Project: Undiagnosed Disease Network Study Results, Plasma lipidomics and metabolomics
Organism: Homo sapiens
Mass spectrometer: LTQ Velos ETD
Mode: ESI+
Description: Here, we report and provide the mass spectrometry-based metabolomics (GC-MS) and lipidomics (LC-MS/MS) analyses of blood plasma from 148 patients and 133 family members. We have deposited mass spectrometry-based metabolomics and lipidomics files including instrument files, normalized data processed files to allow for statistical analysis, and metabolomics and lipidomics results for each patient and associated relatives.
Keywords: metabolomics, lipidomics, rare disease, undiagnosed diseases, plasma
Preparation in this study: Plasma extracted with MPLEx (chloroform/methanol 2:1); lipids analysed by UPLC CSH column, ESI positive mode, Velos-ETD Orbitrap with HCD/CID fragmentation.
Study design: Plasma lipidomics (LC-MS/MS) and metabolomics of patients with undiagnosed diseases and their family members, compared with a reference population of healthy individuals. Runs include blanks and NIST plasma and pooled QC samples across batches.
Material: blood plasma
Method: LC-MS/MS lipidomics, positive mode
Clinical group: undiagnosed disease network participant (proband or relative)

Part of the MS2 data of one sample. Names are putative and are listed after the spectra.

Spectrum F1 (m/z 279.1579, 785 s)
mz:279.156 ab:100 "C16H23O4+ precursor"
mz:149.023 ab:99 "C8H5O3+ loss of C8H18O"
mz:95.085 ab:78 "C7H11+ loss of C9H12O4"
mz:109.101 ab:57 "C8H13+ loss of C8H10O4"
mz:123.117 ab:51 "C9H15+ loss of C7H8O4"
mz:137.132 ab:44 "C10H17+ loss of C6H6O4"
mz:261.219 ab:30
mz:173.132 ab:28 "C13H17+ loss of C3H6O4"
mz:151.148 ab:24 "C11H19+ loss of C5H4O4"
mz:135.117 ab:23 "C10H15+ loss of C6H8O4"
mz:209.153 ab:21 "C13H21O2+ loss of C3H2O2"
mz:195.138 ab:20 "C12H19O2+ loss of C4H4O2"
mz:177.127 ab:19 "C12H17O+ loss of C4H6O3"
mz:149.132 ab:19 "C11H17+ loss of C5H6O4"
mz:121.101 ab:19 "C9H13+ loss of C7H10O4"
mz:261.147 ab:18 "C16H21O3+ loss of H2O"
mz:123.080 ab:17 "C8H11O+ loss of C8H12O3"
mz:137.096 ab:16 "C9H13O+ loss of C7H10O3"
mz:181.122 ab:15 "C11H17O2+ loss of C5H6O2"
mz:163.111 ab:15 "C11H15O+ loss of C5H8O3"
mz:191.143 ab:13 "C13H19O+ loss of C3H4O3"
mz:159.117 ab:13 "C12H15+ loss of C4H8O4"
mz:223.170 ab:13
mz:107.085 ab:13 "C8H11+ loss of C8H12O4"
mz:161.132 ab:13 "C12H17+ loss of C4H6O4"
mz:191.104 ab:13
mz:261.109 ab:11
mz:133.100 ab:11 "C10H13+ loss of C6H10O4"
Spectrum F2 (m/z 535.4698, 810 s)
mz:535.470 ab:100 "C34H63O4+ precursor"
mz:109.101 ab:32 "C8H13+"
mz:95.085 ab:29 "C7H11+"
mz:121.101 ab:25 "C9H13+"
mz:209.189 ab:20 "C14H25O+"
mz:135.116 ab:20 "C10H15+"
mz:97.101 ab:17 "C7H13+"
mz:123.116 ab:15 "C9H15+"
mz:191.179 ab:13 "C14H23+"
mz:253.252 ab:10 "C17H33O+"
mz:111.116 ab:9 "C8H15+"
mz:149.132 ab:7 "C11H17+"
mz:107.085 ab:6 "C8H11+"
mz:93.069 ab:5 "C7H9+"
mz:137.132 ab:5 "C10H17+"
mz:111.080 ab:3 "C7H11O+"
mz:235.241 ab:3 "C17H31+"
mz:255.119 ab:2
mz:151.148 ab:1 "C11H19+"
mz:139.111 ab:1 "C9H15O+"
mz:113.096 ab:1
mz:97.064 ab:1
mz:181.084 ab:1
mz:99.080 ab:1
mz:153.127 ab:1
mz:125.132 ab:1
mz:329.153 ab:1
mz:133.086 ab:1
Spectrum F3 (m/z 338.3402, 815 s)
mz:338.341 ab:100 "C22H44NO+ precursor"
mz:321.315 ab:37 "C22H41O+ loss of NH3"
mz:303.304 ab:35 "C22H39+ loss of H2O + NH3"
mz:97.101 ab:16 "C7H13+"
mz:135.117 ab:13 "C10H15+"
mz:111.117 ab:11 "C8H15+"
mz:149.132 ab:11 "C11H17+ loss of C11H27NO"
mz:114.091 ab:11 "C6H12NO+"
mz:95.085 ab:10
mz:109.101 ab:10 "C8H13+"
mz:128.107 ab:9 "C7H14NO+"
mz:142.122 ab:8 "C8H16NO+ loss of C14H28"
mz:121.101 ab:8 "C9H13+"
mz:163.148 ab:8 "C12H19+ loss of C10H25NO"
mz:123.117 ab:7 "C9H15+"
mz:100.075 ab:6
mz:156.138 ab:6 "C9H18NO+ loss of C13H26"
mz:184.169 ab:6 "C11H22NO+ loss of C11H22"
mz:139.112 ab:6 "C9H15O+ loss of C13H29N"
mz:170.154 ab:6 "C10H20NO+ loss of C12H24"
mz:177.164 ab:5 "C13H21+ loss of C9H23NO"
mz:212.201 ab:5 "C13H26NO+ loss of C9H18"
mz:125.132 ab:5 "C9H17+"
mz:111.080 ab:5
mz:125.096 ab:5
mz:198.185 ab:5 "C12H24NO+ loss of C10H20"
mz:226.216 ab:5 "C14H28NO+ loss of C8H16"
mz:153.127 ab:4 "C10H17O+ loss of C12H27N"
Spectrum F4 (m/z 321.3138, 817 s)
mz:321.314 ab:100 "C22H41O+ precursor"
mz:303.304 ab:25 "C22H39+ loss of H2O"
mz:97.101 ab:14 "C7H13+"
mz:95.085 ab:12 "C7H11+"
mz:109.101 ab:11 "C8H13+"
mz:111.117 ab:10 "C8H15+"
mz:135.117 ab:8 "C10H15+ loss of C12H26O"
mz:123.117 ab:8 "C9H15+ loss of C13H26O"
mz:149.132 ab:6 "C11H17+ loss of C11H24O"
mz:121.101 ab:6 "C9H13+"
mz:137.132 ab:4 "C10H17+ loss of C12H24O"
mz:163.148 ab:4 "C12H19+ loss of C10H22O"
mz:125.132 ab:3 "C9H17+ loss of C13H24O"
mz:111.080 ab:3 "C7H11O+"
mz:151.148 ab:2 "C11H19+ loss of C11H22O"
mz:177.164 ab:2 "C13H21+ loss of C9H20O"
mz:97.064 ab:2 "C6H9O+"
mz:107.085 ab:2 "C8H11+"
mz:304.308 ab:2
mz:125.096 ab:2 "C8H13O+ loss of C14H28"
mz:191.179 ab:2 "C14H23+ loss of C8H18O"
mz:233.226 ab:2 "C17H29+ loss of C5H12O"
mz:247.242 ab:2 "C18H31+ loss of C4H10O"
mz:219.211 ab:2 "C16H27+ loss of C6H14O"
mz:205.195 ab:1 "C15H25+ loss of C7H16O"
mz:139.112 ab:1 "C9H15O+ loss of C13H26"
mz:165.164 ab:1 "C12H21+ loss of C10H20O"
mz:207.210 ab:1 "C15H27+ loss of C7H14O"
Spectrum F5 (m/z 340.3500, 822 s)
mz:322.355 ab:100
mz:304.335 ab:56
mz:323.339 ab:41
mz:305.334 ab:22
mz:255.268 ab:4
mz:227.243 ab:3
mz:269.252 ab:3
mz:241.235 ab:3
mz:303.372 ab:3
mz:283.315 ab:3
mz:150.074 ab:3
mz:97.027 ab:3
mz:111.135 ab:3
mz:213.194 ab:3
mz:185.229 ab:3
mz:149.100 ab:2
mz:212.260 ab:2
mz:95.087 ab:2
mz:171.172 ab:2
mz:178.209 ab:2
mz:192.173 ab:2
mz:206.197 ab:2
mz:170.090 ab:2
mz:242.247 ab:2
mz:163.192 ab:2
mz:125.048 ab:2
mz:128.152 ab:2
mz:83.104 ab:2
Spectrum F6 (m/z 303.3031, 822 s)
mz:303.304 ab:100 "C22H39+ precursor"
mz:135.117 ab:14 "C10H15+ loss of C12H24"
mz:149.132 ab:12 "C11H17+ loss of C11H22"
mz:121.101 ab:9 "C9H13+ loss of C13H26"
mz:163.148 ab:7 "C12H19+ loss of C10H20"
mz:95.085 ab:5 "C7H11+"
mz:177.164 ab:5 "C13H21+ loss of C9H18"
mz:109.101 ab:5 "C8H13+ loss of C14H26"
mz:191.179 ab:4 "C14H23+ loss of C8H16"
mz:107.085 ab:4 "C8H11+ loss of C14H28"
mz:123.117 ab:3 "C9H15+ loss of C13H24"
mz:247.242 ab:3 "C18H31+ loss of C4H8"
mz:219.210 ab:3 "C16H27+ loss of C6H12"
mz:205.195 ab:3 "C15H25+ loss of C7H14"
mz:233.226 ab:3 "C17H29+ loss of C5H10"
mz:93.069 ab:2 "C7H9+"
mz:137.132 ab:2 "C10H17+ loss of C12H22"
mz:261.257 ab:2 "C19H33+ loss of C3H6"
mz:221.226 ab:2 "C16H29+ loss of C6H10"
mz:97.101 ab:1 "C7H13+"
mz:151.148 ab:1 "C11H19+ loss of C11H20"
mz:207.210 ab:1 "C15H27+ loss of C7H12"
mz:111.117 ab:1 "C8H15+ loss of C14H24"
mz:165.164 ab:1 "C12H21+ loss of C10H18"
mz:193.195 ab:1 "C14H25+ loss of C8H14"
mz:179.179 ab:1 "C13H23+ loss of C9H16"
mz:235.242 ab:1 "C17H31+ loss of C5H8"
Spectrum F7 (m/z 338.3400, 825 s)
mz:338.341 ab:100 "C22H44NO+ precursor"
mz:321.314 ab:37 "C22H41O+ loss of NH3"
mz:303.304 ab:34 "C22H39+ loss of H2O + NH3"
mz:97.101 ab:15 "C7H13+"
mz:135.117 ab:12 "C10H15+"
mz:111.116 ab:11 "C8H15+"
mz:114.091 ab:11 "C6H12NO+"
mz:149.132 ab:11 "C11H17+ loss of C11H27NO"
mz:128.107 ab:10 "C7H14NO+"
mz:95.085 ab:9
mz:109.101 ab:9 "C8H13+"
mz:163.148 ab:8 "C12H19+ loss of C10H25NO"
mz:142.122 ab:8 "C8H16NO+ loss of C14H28"
mz:121.101 ab:8 "C9H13+"
mz:156.138 ab:7 "C9H18NO+ loss of C13H26"
mz:123.116 ab:6 "C9H15+"
mz:100.075 ab:6
mz:139.111 ab:6 "C9H15O+ loss of C13H29N"
mz:125.096 ab:5
mz:184.169 ab:5 "C11H22NO+ loss of C11H22"
mz:177.163 ab:5 "C13H21+ loss of C9H23NO"
mz:170.153 ab:5 "C10H20NO+ loss of C12H24"
mz:198.185 ab:5 "C12H24NO+ loss of C10H20"
mz:111.080 ab:5
mz:226.216 ab:5 "C14H28NO+ loss of C8H16"
mz:212.200 ab:5 "C13H26NO+ loss of C9H18"
mz:125.132 ab:4 "C9H17+"
mz:240.232 ab:4 "C15H30NO+ loss of C7H14"
Spectrum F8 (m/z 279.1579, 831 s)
mz:279.156 ab:100 "C16H23O4+ precursor"
mz:149.023 ab:90 "C8H5O3+ loss of C8H18O"
mz:95.085 ab:26 "C7H11+ loss of C9H12O4"
mz:109.101 ab:23 "C8H13+ loss of C8H10O4"
mz:261.221 ab:20
mz:261.148 ab:19 "C16H21O3+ loss of H2O"
mz:137.096 ab:16 "C9H13O+ loss of C7H10O3"
mz:123.116 ab:16 "C9H15+ loss of C7H8O4"
mz:123.080 ab:15 "C8H11O+ loss of C8H12O3"
mz:121.100 ab:15 "C9H13+ loss of C7H10O4"
mz:173.132 ab:15 "C13H17+ loss of C3H6O4"
mz:191.105 ab:13
mz:219.185 ab:12
mz:261.110 ab:12
mz:163.112 ab:12 "C11H15O+ loss of C5H8O3"
mz:135.117 ab:11 "C10H15+ loss of C6H8O4"
mz:233.152 ab:11
mz:195.138 ab:10 "C12H19O2+ loss of C4H4O2"
mz:243.138 ab:10 "C16H19O2+ loss of 2 H2O"
mz:233.116 ab:9 "C14H17O3+ loss of C2H6O"
mz:151.111 ab:9 "C10H15O+ loss of C6H8O3"
mz:107.085 ab:9 "C8H11+ loss of C8H12O4"
mz:191.143 ab:9 "C13H19O+ loss of C3H4O3"
mz:149.132 ab:8 "C11H17+ loss of C5H6O4"
mz:137.132 ab:8 "C10H17+ loss of C6H6O4"
mz:149.096 ab:8 "C10H13O+ loss of C6H10O3"
mz:261.184 ab:8
mz:145.100 ab:8 "C11H13+ loss of C5H10O4"
Spectrum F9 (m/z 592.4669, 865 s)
mz:104.107 ab:100 "C5H14NO+"
mz:592.468 ab:61 "C32H67NO6P+ precursor"
mz:184.073 ab:21 "C5H15NO4P+"
mz:124.999 ab:4
mz:574.460 ab:1
Spectrum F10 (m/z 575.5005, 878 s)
mz:575.502 ab:100 "C37H67O4+ precursor"
mz:95.085 ab:66 "C7H11+"
mz:109.101 ab:45 "C8H13+"
mz:123.116 ab:30 "C9H15+"
mz:263.236 ab:21 "C18H31O+"
mz:121.101 ab:15 "C9H13+"
mz:137.132 ab:14 "C10H17+"
mz:239.236 ab:14 "C16H31O+"
mz:97.101 ab:14 "C7H13+"
mz:135.117 ab:12 "C10H15+"
mz:93.069 ab:12 "C7H9+"
mz:133.101 ab:12 "C10H13+"
mz:107.085 ab:10 "C8H11+"
mz:161.132 ab:10 "C12H17+"
mz:175.148 ab:9 "C13H19+"
mz:147.116 ab:8 "C11H15+"
mz:163.148 ab:8 "C12H19+"
mz:149.132 ab:7 "C11H17+"
mz:151.148 ab:7 "C11H19+"
mz:119.085 ab:6 "C9H11+"
mz:245.226 ab:6 "C18H29+"
mz:91.054 ab:5 "C7H7+"
mz:105.069 ab:5 "C8H9+"
mz:111.116 ab:4 "C8H15+"
mz:165.163 ab:3 "C12H21+"
mz:153.127 ab:3 "C10H17O+"
mz:221.226 ab:3 "C16H29+"
mz:189.163 ab:3 "C14H21+"
Spectrum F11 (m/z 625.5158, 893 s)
mz:339.288 ab:100 "C21H39O3+"
mz:625.516 ab:50 "C41H69O4+ precursor"
mz:95.085 ab:36 "C7H11+"
mz:121.101 ab:26 "C9H13+"
mz:119.085 ab:25 "C9H11+"
mz:203.179 ab:21 "C15H23+"
mz:91.054 ab:21 "C7H7+"
mz:133.101 ab:20 "C10H13+"
mz:109.101 ab:20 "C8H13+"
mz:135.117 ab:20 "C10H15+"
mz:93.069 ab:18 "C7H9+"
mz:105.069 ab:17 "C8H9+"
mz:265.252 ab:16 "C18H33O+"
mz:107.085 ab:14 "C8H11+"
mz:97.101 ab:13 "C7H13+"
mz:149.132 ab:12 "C11H17+"
mz:147.117 ab:10 "C11H15+"
mz:393.299 ab:10 "C24H41O4+"
mz:131.085 ab:10 "C10H11+"
mz:123.117 ab:9 "C9H15+"
mz:117.070 ab:8 "C9H9+"
mz:269.226 ab:7 "C20H29+"
mz:247.241 ab:7 "C18H31+"
mz:145.101 ab:7 "C11H13+"
mz:111.116 ab:6 "C8H15+"
mz:157.101 ab:6 "C12H13+"
mz:161.132 ab:6 "C12H17+"
mz:163.148 ab:6 "C12H19+"
Spectrum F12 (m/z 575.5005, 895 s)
mz:575.502 ab:100 "C37H67O4+ precursor"
mz:95.085 ab:41 "C7H11+"
mz:109.101 ab:26 "C8H13+"
mz:123.117 ab:19 "C9H15+"
mz:263.236 ab:15 "C18H31O+"
mz:239.236 ab:12 "C16H31O+"
mz:137.132 ab:10 "C10H17+"
mz:97.101 ab:9 "C7H13+"
mz:121.101 ab:8 "C9H13+"
mz:135.117 ab:7 "C10H15+"
mz:161.132 ab:7 "C12H17+"
mz:133.101 ab:6 "C10H13+"
mz:93.069 ab:6 "C7H9+"
mz:175.148 ab:6 "C13H19+"
mz:107.085 ab:6 "C8H11+"
mz:147.116 ab:5 "C11H15+"
mz:149.132 ab:5 "C11H17+"
mz:151.148 ab:4 "C11H19+"
mz:163.148 ab:4 "C12H19+"
mz:119.085 ab:4 "C9H11+"
mz:245.226 ab:4 "C18H29+"
mz:111.116 ab:3 "C8H15+"
mz:105.069 ab:3 "C8H9+"
mz:221.226 ab:3 "C16H29+"
mz:91.054 ab:3 "C7H7+"
mz:153.127 ab:2 "C10H17O+"
mz:165.163 ab:2 "C12H21+"
mz:189.163 ab:2 "C14H21+"
Spectrum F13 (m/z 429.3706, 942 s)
mz:165.091 ab:100 "C10H13O2+"
mz:429.371 ab:56 "C29H49O2+ precursor"
mz:163.112 ab:19 "C11H15O+"
mz:205.122 ab:14 "C13H17O2+"
mz:219.138 ab:12 "C14H19O2+"
mz:191.106 ab:11 "C12H15O2+"
mz:177.091 ab:9 "C11H13O2+"
mz:233.153 ab:7 "C15H21O2+ loss of C14H28"
mz:149.096 ab:6 "C10H13O+"
mz:401.341 ab:6 "C27H45O2+ loss of C2H4"
mz:175.111 ab:5 "C12H15O+"
mz:303.231 ab:5 "C20H31O2+ loss of C9H18"
mz:289.215 ab:5 "C19H29O2+ loss of C10H20"
mz:275.200 ab:4 "C18H27O2+ loss of C11H22"
mz:247.169 ab:4 "C16H23O2+ loss of C13H26"
mz:411.361 ab:4
mz:201.127 ab:4
mz:261.184 ab:3
mz:317.247 ab:3
mz:373.309 ab:3
mz:345.278 ab:3
mz:95.085 ab:3
mz:215.143 ab:2
mz:331.262 ab:2
mz:359.294 ab:2
mz:189.127 ab:2
mz:179.106 ab:2
mz:109.101 ab:2
Spectrum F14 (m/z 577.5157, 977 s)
mz:577.517 ab:100 "C37H69O4+ precursor"
mz:95.085 ab:33 "C7H11+"
mz:109.101 ab:24 "C8H13+"
mz:265.252 ab:19 "C18H33O+"
mz:97.101 ab:15 "C7H13+"
mz:135.117 ab:15 "C10H15+"
mz:121.101 ab:14 "C9H13+"
mz:123.117 ab:13 "C9H15+"
mz:239.236 ab:12 "C16H31O+"
mz:111.117 ab:9 "C8H15+"
mz:149.132 ab:8 "C11H17+"
mz:247.242 ab:7 "C18H31+"
mz:137.132 ab:7 "C10H17+"
mz:151.148 ab:4 "C11H19+"
mz:107.085 ab:4 "C8H11+"
mz:93.069 ab:4 "C7H9+"
mz:165.163 ab:4 "C12H21+"
mz:163.148 ab:3 "C12H19+"
mz:153.127 ab:3 "C10H17O+"
mz:221.226 ab:2 "C16H29+"
mz:125.132 ab:2 "C9H17+"
mz:179.179 ab:1 "C13H23+"
mz:139.112 ab:1
mz:177.163 ab:1
mz:266.255 ab:1
mz:111.080 ab:1
mz:167.143 ab:1
mz:237.220 ab:1
Spectrum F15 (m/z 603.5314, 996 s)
mz:603.533 ab:100 "C39H71O4+ precursor"
mz:95.085 ab:52 "C7H11+"
mz:135.117 ab:47 "C10H15+"
mz:121.101 ab:45 "C9H13+"
mz:265.252 ab:43 "C18H33O+"
mz:109.101 ab:36 "C8H13+"
mz:97.101 ab:28 "C7H13+"
mz:149.132 ab:24 "C11H17+"
mz:247.242 ab:20 "C18H31+"
mz:111.116 ab:17 "C8H15+"
mz:123.116 ab:15 "C9H15+"
mz:107.085 ab:13 "C8H11+"
mz:93.069 ab:13 "C7H9+"
mz:163.148 ab:9 "C12H19+"
mz:153.127 ab:8 "C10H17O+"
mz:151.148 ab:8 "C11H19+"
mz:137.132 ab:7 "C10H17+"
mz:165.163 ab:7 "C12H21+"
mz:177.163 ab:4 "C13H21+"
mz:111.080 ab:4 "C7H11O+"
mz:139.111 ab:4 "C9H15O+"
mz:167.143 ab:3 "C11H19O+"
mz:97.064 ab:3 "C6H9O+"
mz:125.132 ab:2 "C9H17+"
mz:127.111 ab:2 "C8H15O+"
mz:191.179 ab:2 "C14H23+"
mz:125.096 ab:2 "C8H13O+"
mz:205.195 ab:2 "C15H25+"
Spectrum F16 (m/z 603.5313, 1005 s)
mz:603.533 ab:100 "C39H71O4+ precursor"
mz:95.085 ab:75 "C7H11+"
mz:109.101 ab:50 "C8H13+"
mz:123.117 ab:34 "C9H15+"
mz:263.236 ab:22 "C18H31O+"
mz:97.101 ab:20 "C7H13+"
mz:137.132 ab:17 "C10H17+"
mz:121.101 ab:16 "C9H13+"
mz:93.069 ab:13 "C7H9+"
mz:135.117 ab:13 "C10H15+"
mz:133.101 ab:11 "C10H13+"
mz:111.117 ab:11 "C8H15+"
mz:107.085 ab:11 "C8H11+"
mz:161.132 ab:10 "C12H17+"
mz:175.148 ab:10 "C13H19+"
mz:147.117 ab:9 "C11H15+"
mz:267.268 ab:9 "C18H35O+"
mz:149.132 ab:9 "C11H17+"
mz:119.085 ab:8 "C9H11+"
mz:163.148 ab:8 "C12H19+"
mz:245.226 ab:7 "C18H29+"
mz:91.054 ab:6 "C7H7+"
mz:105.070 ab:5 "C8H9+"
mz:153.127 ab:4 "C10H17O+"
mz:189.163 ab:3 "C14H21+"
mz:96.088 ab:3
mz:249.257 ab:3 "C18H33+"
mz:165.163 ab:3 "C12H21+"
Spectrum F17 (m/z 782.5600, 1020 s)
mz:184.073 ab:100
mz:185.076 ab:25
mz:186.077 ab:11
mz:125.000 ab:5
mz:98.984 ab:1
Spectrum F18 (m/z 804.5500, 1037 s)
mz:621.484 ab:100
mz:146.982 ab:58 "C2H5NaO4P+"
mz:745.477 ab:50 "C41H71NaO8P+ loss of C3H9N"
mz:804.550 ab:29 "C44H80NNaO8P+ precursor"
mz:622.488 ab:27
mz:599.502 ab:25 "C39H67O4+"
mz:746.481 ab:15
mz:600.506 ab:7
mz:465.237 ab:5 "C23H39NaO6P+"
mz:184.073 ab:2
mz:502.329 ab:2
mz:524.311 ab:2
mz:263.236 ab:1
Spectrum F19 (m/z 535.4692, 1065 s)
mz:535.470 ab:100 "C34H63O4+ precursor"
mz:109.101 ab:33 "C8H13+"
mz:95.085 ab:30 "C7H11+"
mz:121.101 ab:25 "C9H13+"
mz:209.189 ab:22 "C14H25O+"
mz:135.117 ab:19 "C10H15+"
mz:97.101 ab:17 "C7H13+"
mz:123.116 ab:14 "C9H15+"
mz:191.179 ab:13 "C14H23+"
mz:253.252 ab:11 "C17H33O+"
mz:111.116 ab:9 "C8H15+"
mz:149.132 ab:7 "C11H17+"
mz:107.085 ab:6 "C8H11+"
mz:93.069 ab:5 "C7H9+"
mz:137.132 ab:5 "C10H17+"
mz:235.241 ab:3 "C17H31+"
mz:111.080 ab:3 "C7H11O+"
mz:151.148 ab:2 "C11H19+"
mz:125.132 ab:2 "C9H17+"
mz:153.127 ab:2 "C10H17O+"
mz:139.111 ab:2 "C9H15O+"
mz:99.080 ab:1 "C6H11O+"
mz:97.064 ab:1 "C6H9O+"
mz:113.096 ab:1
mz:165.163 ab:1
mz:179.178 ab:1
mz:125.096 ab:1
mz:127.112 ab:1
Spectrum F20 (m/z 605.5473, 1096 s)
mz:605.549 ab:100 "C39H73O4+ precursor"
mz:95.085 ab:51 "C7H11+"
mz:109.101 ab:37 "C8H13+"
mz:97.101 ab:27 "C7H13+"
mz:265.252 ab:25 "C18H33O+"
mz:135.117 ab:23 "C10H15+"
mz:121.101 ab:22 "C9H13+"
mz:123.117 ab:19 "C9H15+"
mz:111.116 ab:17 "C8H15+"
mz:149.132 ab:12 "C11H17+"
mz:247.242 ab:10 "C18H31+"
mz:137.132 ab:9 "C10H17+"
mz:267.267 ab:9 "C18H35O+"
mz:93.069 ab:7 "C7H9+"
mz:107.085 ab:7 "C8H11+"
mz:151.148 ab:6 "C11H19+"
mz:165.163 ab:5 "C12H21+"
mz:163.148 ab:5 "C12H19+"
mz:153.127 ab:4 "C10H17O+"
mz:125.132 ab:3 "C9H17+"
mz:266.255 ab:3
mz:249.257 ab:3 "C18H33+"
mz:96.088 ab:2
mz:111.080 ab:2
mz:110.104 ab:2
mz:179.179 ab:2
mz:177.164 ab:2
mz:139.111 ab:2
Spectrum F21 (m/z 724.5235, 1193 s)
mz:361.273 ab:100 "C23H37O3+"
mz:364.260 ab:39 "C18H39NO4P+"
mz:266.284 ab:22 "C18H36N+"
mz:203.179 ab:18 "C15H23+"
mz:119.085 ab:14 "C9H11+"
mz:129.054 ab:12 "C6H9O3+"
mz:133.101 ab:11 "C10H13+"
mz:95.085 ab:9 "C7H11+"
mz:105.069 ab:9 "C8H9+"
mz:269.226 ab:9 "C20H29+"
mz:121.101 ab:8 "C9H13+"
mz:93.069 ab:8 "C7H9+"
mz:131.085 ab:7 "C10H11+"
mz:107.085 ab:7 "C8H11+"
mz:147.117 ab:6 "C11H15+"
mz:117.069 ab:6 "C9H9+"
mz:157.101 ab:6 "C12H13+"
mz:171.116 ab:5 "C13H15+"
mz:109.101 ab:4 "C8H13+"
mz:145.101 ab:4 "C11H13+"
mz:135.117 ab:4 "C10H15+"
mz:161.132 ab:4 "C12H17+"
mz:97.064 ab:4
mz:185.132 ab:4
mz:175.148 ab:4
mz:159.117 ab:3
mz:284.294 ab:3
mz:123.080 ab:3
Spectrum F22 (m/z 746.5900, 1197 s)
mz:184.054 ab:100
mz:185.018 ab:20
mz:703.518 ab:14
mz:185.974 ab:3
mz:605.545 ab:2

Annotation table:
F1 (279.1579): Ion formula C16H23O4+; adduct and structure open.
F2 (535.4698): Ion formula C34H63O4+; adduct and structure open. Class: Glycerolipids.
F3 (338.3402): C22H43NO, seen as [M+H]+: FA 22:1 amide.
F4 (321.3138): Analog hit: Lactobacillic acid | CCCCCCC1CC1CCCCCCCCCC(=O)O | [M+H-H2O]+ | delta +42.0470 | +C3H6. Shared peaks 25, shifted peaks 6. Ion formula C22H41O+. Possibly an in-source product of F3.
F5 (340.3500): No confident match or formula.
F6 (303.3031): Ion formula C22H39+; adduct and structure open. Possibly formed in the source. May be an in-source fragment of F7.
F7 (338.3400): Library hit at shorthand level: FA 22:1 amide | C22H43NO | [M+H]+. The chain is known only by its carbons and double bonds.
F8 (279.1579): C16H23O4+; most likely C16H22O4 as [M+H]+. No structure assigned.
Structure candidates for C16H22O4 [M+H]+, most likely first: Dibutyl phthalate, CCCCOC(=O)c1ccccc1C(=O)OCCCC 0.12; Octyl hydrogen phthalate, CCCCCCCCOC(=O)c1ccccc1C(=O)O 0.03; none of these 0.85
F9 (592.4669): [M+H]+ of LPC O-24:1, C32H66NO6P.
F10 (575.5005): Ion formula C37H67O4+; adduct and structure open. Class: Glycerolipids.
F11 (625.5158): C41H69O4+; most likely C41H70O5 as [M+H-H2O]+. No structure assigned. Class: Glycerolipids.
F12 (575.5005): Ion formula C37H67O4+; adduct and structure open. Class: Glycerolipids.
F13 (429.3706): Ion formula C29H49O2+; adduct and structure open. Class: Prenol lipids.
F14 (577.5157): Ion formula C37H69O4+; adduct and structure open.
F15 (603.5314): C39H71O4+; most likely C39H72O5 as [M+H-H2O]+. No structure assigned. Class: Glycerolipids.
F16 (603.5313): C39H71O4+; most likely C39H72O5 as [M+H-H2O]+. No structure assigned.
F17 (782.5600): Unassigned.
F18 (804.5500): C44H80NNaO8P+; most likely C44H80NO8P as [M+Na]+. No structure assigned.
F19 (535.4692): Ion formula C34H63O4+; adduct and structure open. Class: Glycerolipids.
F20 (605.5473): C39H73O4+; most likely C39H74O5 as [M+H-H2O]+. No structure assigned.
F21 (724.5235): Ion formula C41H75NO7P+; adduct and structure open. Class: Glycerophospholipids.
F22 (746.5900): Unknown.
